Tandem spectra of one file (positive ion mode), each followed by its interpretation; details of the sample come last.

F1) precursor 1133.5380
m/z 85.0289 (36) C4H5O2+; 129.0547 (19) C6H9O3+; 149.1325 (16); 189.1636 (18) C14H21+; 405.3152 (19) C29H41O+; 411.2883 (17) C27H39O3+; 423.3258 (43) C29H43O2+; 433.3100 (17) C30H41O2+; 451.3205 (100) C30H43O3+; 469.3311 (47) C30H45O4+
Interpretation: The ion is C54H85O25+. It comes off at 300 s.

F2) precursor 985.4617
m/z 85.0281 (33) C4H5O2+; 109.1015 (11) C8H13+; 129.0547 (18) C6H9O3+; 141.0181 (24) C6H5O4+; 289.1434 (14) C17H21O4+; 425.2683 (18) C27H37O4+; 453.2998 (15) C29H41O4+; 465.2999 (100) C30H41O4+; 483.3105 (92) C30H43O5+; 501.3216 (10) C30H45O6+
Interpretation: C48H73O21+; most likely C48H72O21 as [M+H]+. No structure assigned. Likely class: Prenol lipids. It comes off at 357 s.

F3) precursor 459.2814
m/z 87.0558 (13) C3H7N2O+; 101.0714 (9) C4H9N2O+; 115.0506 (16) C4H7N2O2+; 130.0499 (33) C5H8NO3+; 147.0764 (100) C5H11N2O3+; 198.1852 (16) C12H24NO+; 199.0712 (16) C8H11N2O4+; 227.0664 (8) C9H11N2O5+; 244.0929 (11) C9H14N3O5+; 313.2128 (8) C16H29N2O4+
Interpretation: C21H39N4O7+; most likely C21H38N4O7 as [M+H]+. No structure assigned. Likely class: Carboxylic acids and derivatives. It comes off at 374 s.
Ranked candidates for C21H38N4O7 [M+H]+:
  0.14 CCCCCCCCCC(O)CC(=O)NC(CC(N)=O)C(=O)NC(CCC(N)=O)C(=O)O (in silico)
  0.04 CCCCCCCCCC(O)CC(=O)NC(CCC(N)=O)C(=O)NC(CC(N)=O)C(=O)O (in silico)
  0.82 not listed

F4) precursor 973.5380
m/z 85.0289 (36) C4H5O2+; 129.0547 (19) C6H9O3+; 141.0180 (20) C6H5O4+; 187.1481 (20) C14H19+; 201.1636 (17) C15H21+; 215.1795 (20) C16H23+; 381.3144 (19) C27H41O+; 403.3375 (15) C30H43+; 421.3463 (99) C30H45O+; 439.3570 (100) C30H47O2+
Interpretation: C49H81O19+; most likely C49H80O19 as [M+H]+. No structure assigned. It comes off at 380 s.

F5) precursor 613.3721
m/z 95.0860 (51) C7H11+; 135.1169 (47) C10H15+; 147.1167 (36) C11H15+; 175.1481 (33) C13H19+; 189.1637 (58) C14H21+; 261.1848 (75) C17H25O2+; 419.3312 (100) C30H43O+; 437.3403 (48) C30H45O2+; 595.3624 (36) C36H51O7+ loss of H2O; 613.3741 (52) precursor
Interpretation: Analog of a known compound (CC(=O)OCC1(C)C(OC(C)=O)CCC2(C)CC3CCC4C(=CC(=O)C5C(C)(C)C(OC(C)=O)CCC45C)CC3(C)CC21); mass difference +13.9793, +O -H2. That gives C36H52O8 ([M+H]+). Most simply CH2 oxidized to a carbonyl, position undetermined. The link is tentative. It comes off at 357 s.

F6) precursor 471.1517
m/z 71.0498 (2); 85.0290 (4); 147.0440 (20) C9H7O2+; 163.0389 (100) C9H7O3+
Interpretation: The ion is C21H27O12+. It comes off at 261 s.
Ranked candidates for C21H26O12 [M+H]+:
  0.10 CC1OC(OC2C(Oc3ccc4ccc(=O)oc4c3)OC(CO)C(O)C2O)C(O)C(O)C1O
  0.04 CC1OC(OCC2OC(Oc3ccc4ccc(=O)oc4c3)C(O)C(O)C2O)C(O)C(O)C1O
  0.86 not listed

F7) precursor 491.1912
m/z 137.0598 (9) C8H9O2+; 149.0597 (2); 161.0594 (3); 175.0753 (3); 279.1020 (21) C18H15O3+; 296.1033 (3); 299.1279 (15) C18H19O4+; 311.1277 (100) C19H19O4+; 329.1389 (4)
Interpretation: Best ion formula, uncertain: C25H31O10+. It comes off at 252 s.

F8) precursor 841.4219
m/z 141.0180 (31) C6H5O4+; 149.1325 (22); 163.0598 (19) C6H11O5+; 189.1637 (24) C14H21+; 219.1384 (19) C14H19O2+; 233.1536 (32) C15H21O2+; 421.3100 (36) C29H41O2+; 439.3205 (31) C29H43O3+; 467.3154 (100) C30H43O4+; 485.3251 (29) C30H45O5+
Interpretation: C42H65O17+; most likely C42H64O17 as [M+H]+. No structure assigned. It comes off at 326 s.

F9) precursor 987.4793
m/z 85.0290 (26) C4H5O2+; 129.0547 (20) C6H9O3+; 149.1324 (18); 189.1639 (21) C14H21+; 219.1380 (15) C14H19O2+; 233.1540 (19) C15H21O2+; 421.3109 (33) C29H41O2+; 439.3208 (34) C29H43O3+; 467.3148 (100) C30H43O4+; 485.3259 (32) C30H45O5+
Interpretation: C48H75O21+; most likely C48H74O21 as [M+H]+. No structure assigned. It comes off at 328 s.

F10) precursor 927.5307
m/z 71.0497 (29) C4H7O+; 85.0289 (84) C4H5O2+; 111.0445 (27) C6H7O2+; 129.0546 (72) C6H9O3+; 141.0181 (44) C6H5O4+; 145.0493 (27) C6H9O4+; 147.0651 (47) C6H11O4+; 163.0600 (46) C6H11O5+; 407.3682 (42) C30H47+; 425.3776 (100) C30H49O+
Interpretation: [M+H]+ of C48H78O17: CC1OC(OC2C(OC3C(OC4CCC5(C)C(CCC6(C)C5CC=C5C7CC(C)(C)CC(O)C7(C)CCC56C)C4(C)C)OC(C(=O)O)C(O)C3O)OC(CO)C(O)C2O)C(O)C(O)C1O, or an isomer much like it. Likely class: Organooxygen compounds. It comes off at 415 s.
Ranked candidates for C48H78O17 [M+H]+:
  0.26 CC1OC(OC2C(OC3C(OC4CCC5(C)C(CCC6(C)C5CC=C5C7CC(C)(C)CC(O)C7(C)CCC56C)C4(C)C)OC(C(=O)O)C(O)C3O)OC(CO)C(O)C2O)C(O)C(O)C1O
  0.74 not listed

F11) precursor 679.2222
m/z 137.0596 (4) C8H9O2+; 299.0206 (6); 299.0546 (80) C16H11O6+; 337.1074 (4) C20H17O5+; 355.1172 (30) C20H19O6+; 416.1392 (4); 461.1078 (100) C22H21O11+; 517.1693 (56) C26H29O11+; 518.8242 (4); 615.8771 (4)
Interpretation: C32H39O16+; most likely C32H38O16 as [M+H]+. No structure assigned. It comes off at 289 s.

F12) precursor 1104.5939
m/z 83.0496 (15) C5H7O+; 85.0289 (100) C4H5O2+; 111.0442 (21) C6H7O2+; 129.0547 (81) C6H9O3+; 141.0178 (19) C6H5O4+; 145.0496 (30) C6H9O4+; 147.0650 (50) C6H11O4+; 163.0601 (41) C6H11O5+; 309.1178 (42) C12H21O9+; 423.3626 (59) C30H47O+
Interpretation: C54H90NO22+; most likely C54H86O22 as [M+NH4]+. No structure assigned. It comes off at 398 s.
Ranked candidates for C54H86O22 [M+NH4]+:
  0.07 CC1OC(OC2C(OC3C(O)C(C(=O)O)OC(OC4CCC5(C)C(CCC6(C)C5CC=C5C7CC(C)(C)CCC7(C=O)CCC56C)C4(C)C)C3OC3OC(CO)C(O)C(O)C3O)OC(CO)C(O)C2O)C(O)C(O)C1O (in silico)
  0.04 CC1OC(OC2C(CO)OC(OC(=O)C34CCC(C)(C)CC3C3=CCC5C6(C)CCC(OC7OC(C(=O)O)C(O)C(OC8OC(C)C(O)C(O)C8O)C7O)C(C)(C)C6CCC5(C)C3(C)CC4)C(O)C2O)C(O)C(O)C1O
  0.03 CC1OC(OC2C(OC3C(OC4CCC5(C)C(CCC6(C)C5CC=C5C7CC(C)(C)CC(=O)C7(C)CCC56C)C4(C)C)OC(C(=O)O)C(O)C3O)OC(CO)C(O)C2OC2OC(CO)C(O)C(O)C2O)C(O)C(O)C1O
  0.86 not listed

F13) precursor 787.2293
m/z 85.0288 (10) C4H5O2+; 317.0637 (5); 336.8341 (6); 341.0656 (10) C18H13O7+; 359.0752 (28) C18H15O8+; 383.0773 (8) C20H15O8+; 443.0962 (10) C22H19O10+; 461.1071 (18) C22H21O11+; 479.1186 (100) C22H23O12+; 746.0688 (4)
Interpretation: C34H43O21+; most likely C34H42O21 as [M+H]+. No structure assigned. Likely class: Flavonoids. It comes off at 203 s.

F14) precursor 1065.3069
m/z 147.0441 (100) C9H7O2+; 163.0390 (24) C9H7O3+; 165.0544 (11) C9H9O3+; 257.0815 (6) C15H13O4+; 291.0861 (9) C15H15O6+; 303.0506 (7) C15H11O7+; 309.0959 (7) C15H17O7+; 336.8643 (4); 449.1078 (5) C21H21O11+; 746.2335 (5)
Interpretation: C48H57O27+; most likely C48H56O27 as [M+H]+. No structure assigned. Likely class: Flavonoids. It comes off at 265 s.

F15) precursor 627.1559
m/z 85.0289 (13) C4H5O2+; 303.0497 (23) C15H11O7+; 315.0497 (16) C16H11O7+; 327.0497 (18) C17H11O7+; 345.0603 (57) C17H13O8+; 369.0604 (20) C19H13O8+; 411.0706 (8); 429.0815 (19) C21H17O10+; 447.0920 (29) C21H19O11+; 465.1026 (100) C21H21O12+
Interpretation: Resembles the [M+H]+ spectrum of a known compound (O=c1cc(-c2ccc(O)c(O)c2)oc2c(C3OC(CO)C(O)C(O)C3OC3OC(CO)C(O)C(O)C3O)c(O)cc(O)c12, m/z 611.1607); the precursor differs by +O. So [M+H]+ of C27H30O17. Most simply an extra oxygen (hydroxylated or oxidized form), position undetermined. The link is tentative. It comes off at 115 s.

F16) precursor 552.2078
m/z 137.0597 (2); 201.0547 (3); 265.0858 (4); 293.0806 (7) C18H13O4+; 297.1120 (8) C18H17O4+; 307.0962 (14); 325.1068 (100) C19H17O5+; 343.1174 (30) C19H19O6+
Interpretation: C26H34NO12+; most likely C26H30O12 as [M+NH4]+. No structure assigned. It comes off at 278 s.
Ranked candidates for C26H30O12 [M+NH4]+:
  0.06 COc1cc(C2Oc3c(OC)cc(C=CC(=O)OC4OC(CO)C(O)C(O)C4O)cc3C2CO)ccc1O (in silico)
  0.04 Aegineoside, COc1cc(C2Oc3c(OC)cc(C=CC(=O)O)cc3C2CO)ccc1OC1OC(CO)C(O)C(O)C1O
  0.90 not listed

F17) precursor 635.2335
m/z 137.0598 (100) C8H9O2+; 161.0595 (24) C10H9O2+; 175.0753 (43) C11H11O2+; 187.0754 (15) C12H11O2+; 199.0753 (11) C13H11O2+; 251.1062 (13) C17H15O2+; 279.1020 (25) C18H15O3+; 291.1028 (18) C19H15O3+; 311.1279 (63) C19H19O4+; 323.1277 (24) C20H19O4+
Interpretation: The ion is C31H39O14+. It comes off at 258 s.

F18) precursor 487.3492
m/z 97.0287 (3) C5H5O2+; 158.0924 (8) C6H12N3O2+; 175.1191 (5) C6H15N4O2+; 201.0549 (3) C12H9O3+; 307.0959 (3); 325.1069 (7); 369.2485 (13) C18H33N4O4+; 451.3271 (7) C24H43N4O4+ loss of 2 H2O; 469.3387 (18) C24H45N4O5+ loss of H2O; 487.3488 (100) precursor
Interpretation: C24H47N4O6+; most likely C24H46N4O6 as [M+H]+. No structure assigned. Likely class: Carboxylic acids and derivatives. It comes off at 298 s.

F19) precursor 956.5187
m/z 71.0498 (14) C4H7O+; 83.0496 (13) C5H7O+; 85.0289 (46) C4H5O2+; 111.0443 (21) C6H7O2+; 129.0547 (52) C6H9O3+; 141.0182 (13) C6H5O4+; 147.0652 (25) C6H11O4+; 163.0605 (17) C6H11O5+; 191.1797 (21) C14H23+; 437.3408 (100) C30H45O2+
Interpretation: C48H78NO18+; most likely C48H74O18 as [M+NH4]+. No structure assigned. It comes off at 406 s.

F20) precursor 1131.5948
m/z 85.0289 (17) C4H5O2+; 129.0547 (10) C6H9O3+; 141.0181 (11) C6H5O4+; 201.1639 (10) C15H21+; 203.1801 (12) C15H23+; 217.1943 (16) C16H25+; 365.3204 (10) C27H41+; 405.3510 (28) C30H45+; 423.3621 (100) C30H47O+; 599.3951 (11)
Interpretation: The ion is C56H91O23+. It comes off at 444 s.

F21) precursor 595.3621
m/z 95.0860 (28) C7H11+; 109.1014 (19) C8H13+; 133.1014 (20) C10H13+; 135.1171 (21) C10H15+; 147.1172 (22) C11H15+; 189.1636 (37) C14H21+; 301.0708 (100) C16H13O6+; 419.3300 (57) C30H43O+; 463.1255 (19); 595.3635 (69) precursor
Interpretation: The ion is C36H51O7+. It comes off at 299 s.

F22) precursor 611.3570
m/z 95.0860 (23) C7H11+; 135.1171 (23) C10H15+; 187.1483 (20) C14H19+; 189.1642 (39) C14H21+; 201.1639 (23) C15H21+; 259.1696 (61) C17H23O2+; 299.2003 (27) C20H27O2+; 303.0504 (33) C15H11O7+; 435.3252 (100) C30H43O2+; 611.3603 (43) precursor
Interpretation: The ion is C36H51O8+. It comes off at 392 s.

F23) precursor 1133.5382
m/z 85.0290 (19) C4H5O2+; 141.0181 (10) C6H5O4+; 159.1169 (10) C12H15+; 405.3146 (30) C29H41O+; 421.3109 (16) C29H41O2+; 423.3276 (20) C29H43O2+; 433.3104 (58) C30H41O2+; 451.3210 (100) C30H43O3+; 469.3309 (26) C30H45O4+; 631.3864 (11) C36H55O9+
Interpretation: C54H85O25+; most likely C54H84O25 as [M+H]+. No structure assigned. It comes off at 272 s.

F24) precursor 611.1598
m/z 85.0289 (15) C4H5O2+; 287.0548 (80) C15H11O6+; 303.0496 (31) C15H11O7+; 311.0544 (15) C17H11O6+; 326.1598 (14); 329.0649 (48) C17H13O7+; 353.0647 (17) C19H13O7+; 413.0864 (22) C21H17O9+; 431.0974 (32) C21H19O10+; 449.1077 (100) C21H21O11+
Interpretation: C27H30O16, [M+H]+: O=c1cc(-c2ccc(O)c(O)c2)oc2c(C3OC(CO)C(O)C(O)C3OC3OC(CO)C(O)C(O)C3O)c(O)cc(O)c12 or an isomer (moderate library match). Compound class: Phenylpropanoids and polyketides > Flavonoids. It comes off at 116 s.

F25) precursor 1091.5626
m/z 85.0290 (22) C4H5O2+; 97.0288 (22) C5H5O2+; 127.0392 (24) C6H7O3+; 141.0182 (35) C6H5O4+; 145.0495 (29) C6H9O4+; 163.0601 (50) C6H11O5+; 203.1794 (23) C15H23+; 423.3620 (100) C30H47O+; 441.3728 (85) C30H49O2+; 599.3932 (21)
Interpretation: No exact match. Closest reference: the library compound, CC1(C)CCC2(COC3OC(CO)C(O)C(O)C3O)C(O)CC3(C)C(=CCC4C5(C)CCC(OC6OC(COC7OC(COC8OCC(O)C(O)C8O)C(O)C(O)C7O)C(O)C(O)C6O)C(C)(C)C5CCC43C)C2C1 ([M+H]+ 1077.5840), shifted by +13.9793 (+O -H2). So [M+H]+ of C53H86O23. The link is tentative. It comes off at 365 s.

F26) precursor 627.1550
m/z 85.0289 (11) C4H5O2+; 315.0495 (14) C16H11O7+; 327.0501 (16) C17H11O7+; 345.0602 (56) C17H13O8+; 369.0604 (21) C19H13O8+; 399.0709 (5) C20H15O9+; 411.0714 (7); 429.0816 (18) C21H17O10+; 447.0919 (29) C21H19O11+; 465.1027 (100) C21H21O12+
Interpretation: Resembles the [M+H]+ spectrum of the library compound (O=c1cc(-c2ccc(O)c(O)c2)oc2c(C3OC(CO)C(O)C(O)C3OC3OC(CO)C(O)C(O)C3O)c(O)cc(O)c12, m/z 611.1607); the precursor differs by +O. Likely C27H30O17, observed as [M+H]+. Probably an extra oxygen (hydroxylated or oxidized form); the site is not known. The link is tentative. It comes off at 189 s.

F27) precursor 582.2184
m/z 167.0703 (100) C9H11O3+; 201.0548 (7) C12H9O3+; 219.0649 (13) C12H11O4+; 231.0655 (14) C13H11O4+; 323.0926 (8); 336.8516 (7); 355.1170 (67) C20H19O6+; 358.1065 (10); 373.1282 (60) C20H21O7+; 385.1274 (25) C21H21O7+
Interpretation: C27H36NO13+; most likely C27H32O13 as [M+NH4]+. No structure assigned. It comes off at 274 s.

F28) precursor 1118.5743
m/z 85.0289 (93) C4H5O2+; 111.0445 (30) C6H7O2+; 129.0547 (93) C6H9O3+; 141.0184 (20) C6H5O4+; 145.0494 (22) C6H9O4+; 147.0652 (50) C6H11O4+; 163.0603 (44) C6H11O5+; 191.1789 (20) C14H23+; 309.1182 (20) C12H21O9+; 437.3417 (100) C30H45O2+
Interpretation: C54H88NO23+; most likely C54H84O23 as [M+NH4]+. No structure assigned. It comes off at 374 s.

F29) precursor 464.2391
m/z 86.0970 (10) C5H12N+; 248.1280 (7) C14H18NO3+; 307.1656 (7) C16H23N2O4+; 333.2164 (9) C19H29N2O3+; 379.2223 (20) C20H31N2O5+ loss of C3H3NO2; 390.2389 (15) C21H32N3O4+ loss of C2H2O3; 391.2220 (11) C21H31N2O5+ loss of C2H3NO2; 418.2328 (21) C22H32N3O5+ loss of CH2O2; 436.2441 (100) C22H34N3O6+ loss of CO; 464.2394 (29) precursor
Interpretation: C23H34N3O7+; most likely C23H33N3O7 as [M+H]+. No structure assigned. Likely class: Carboxylic acids and derivatives. It comes off at 340 s.

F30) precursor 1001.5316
m/z 85.0290 (21) C4H5O2+; 129.0547 (12) C6H9O3+; 141.0182 (21) C6H5O4+; 177.1637 (11) C13H21+; 203.1794 (13) C15H23+; 217.1954 (10) C16H25+; 365.3211 (9) C27H41+; 405.3524 (24) C30H45+; 423.3618 (100) C30H47O+; 581.3807 (14)
Interpretation: C50H81O20+; most likely C50H80O20 as [M+H]+. No structure assigned. It comes off at 391 s.

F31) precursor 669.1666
m/z 85.0289 (21) C4H5O2+; 103.0393 (10) C4H7O3+; 327.0489 (51) C17H11O7+; 336.8508 (12); 345.0601 (100) C17H13O8+; 369.0610 (32) C19H13O8+; 393.0608 (21); 411.0716 (17) C21H15O9+; 489.1022 (17) C23H21O12+; 507.1140 (97) C23H23O13+
Interpretation: C29H33O18+; most likely C29H32O18 as [M+H]+. No structure assigned. Likely class: Flavonoids. It comes off at 231 s.
Ranked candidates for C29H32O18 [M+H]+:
  0.18 CC(=O)OCC1OC(c2c(O)cc3oc(-c4cc(O)c(O)cc4O)cc(=O)c3c2O)C(OC2OC(CO)C(O)C(O)C2O)C(O)C1O (in silico)
  0.82 not listed

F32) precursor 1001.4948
m/z 85.0289 (41) C4H5O2+; 97.0653 (31) C6H9O+; 129.0549 (26) C6H9O3+; 141.0182 (45) C6H5O4+; 405.3152 (29) C29H41O+; 437.3430 (75) C30H45O2+; 449.3046 (100) C30H41O3+; 467.3155 (63) C30H43O4+; 481.3319 (20) C31H45O4+; 499.3418 (23) C31H47O5+
Interpretation: The ion is C49H77O21+. It comes off at 360 s.

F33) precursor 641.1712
m/z 85.0289 (17) C4H5O2+; 316.0540 (14); 317.0654 (19) C16H13O7+; 329.0637 (14); 341.0648 (20) C18H13O7+; 359.0759 (60) C18H15O8+; 383.0765 (21) C20H15O8+; 443.0959 (21) C22H19O10+; 461.1080 (34) C22H21O11+; 479.1187 (100) C22H23O12+
Interpretation: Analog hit: a known compound | O=c1cc(-c2ccc(O)c(O)c2)oc2c(C3OC(CO)C(O)C(O)C3OC3OC(CO)C(O)C(O)C3O)c(O)cc(O)c12 | [M+H]+ | delta +30.0106 | +CH2O. Formula C28H32O17, [M+H]+. Treat the relationship as a lead only. It comes off at 205 s.

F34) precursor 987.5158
m/z 85.0289 (31) C4H5O2+; 99.0808 (10) C6H11O+; 129.0551 (18) C6H9O3+; 141.0181 (22) C6H5O4+; 147.0650 (10) C6H11O4+; 395.2947 (15) C27H39O2+; 435.3253 (96) C30H43O2+; 453.3365 (100) C30H45O3+; 467.3518 (13) C31H47O3+; 611.3610 (14)
Interpretation: C49H79O20+; most likely C49H78O20 as [M+H]+. No structure assigned. Likely class: Organooxygen compounds. It comes off at 428 s.

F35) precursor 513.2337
m/z 85.0290 (15) C4H5O2+; 103.0394 (16) C4H7O3+; 123.0806 (10) C8H11O+; 127.0392 (30) C6H7O3+; 145.0496 (19) C6H9O4+; 149.0959 (16) C10H13O+; 163.0599 (8) C6H11O5+; 189.1275 (41) C13H17O+; 191.1429 (10) C13H19O+; 207.1380 (100) C13H19O2+
Interpretation: The ion is C25H37O11+. It comes off at 269 s.

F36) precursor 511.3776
m/z 95.0861 (35) C7H11+; 109.1014 (27) C8H13+; 149.1327 (28); 189.1640 (27) C14H21+; 203.1793 (37) C15H23+; 217.1947 (30) C16H25+; 229.1948 (26) C17H25+; 423.3618 (100) C30H47O+ loss of C3H4O3; 500.2457 (36); 511.3768 (61) precursor
Interpretation: The ion is C33H51O4+. Likely class: Prenol lipids. It comes off at 407 s.

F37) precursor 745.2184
m/z 85.0290 (7) C4H5O2+; 97.0289 (5) C5H5O2+; 103.0392 (8) C4H7O3+; 109.0287 (12) C6H5O2+; 127.0391 (100) C6H7O3+; 145.0501 (15) C6H9O4+; 187.0602 (4) C8H11O5+; 271.0813 (7) C12H15O7+; 415.1240 (4); 433.1282 (4)
Interpretation: Best ion formula, uncertain: C32H41O20+. It comes off at 245 s.

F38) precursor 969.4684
m/z 85.0289 (25) C4H5O2+; 109.1016 (14) C8H13+; 111.0443 (9) C6H7O2+; 129.0546 (18) C6H9O3+; 141.0183 (9) C6H5O4+; 149.1322 (8); 409.2732 (15) C27H37O3+; 421.3101 (16) C29H41O2+; 449.3048 (100) C30H41O3+; 467.3155 (49) C30H43O4+
Interpretation: The ion is C48H73O20+. It comes off at 353 s.

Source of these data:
Organism: Crotalaria sagittalis
Mass spectrometer: Orbitrap Fusion
Setting: botanical garden, adult live plants
Study: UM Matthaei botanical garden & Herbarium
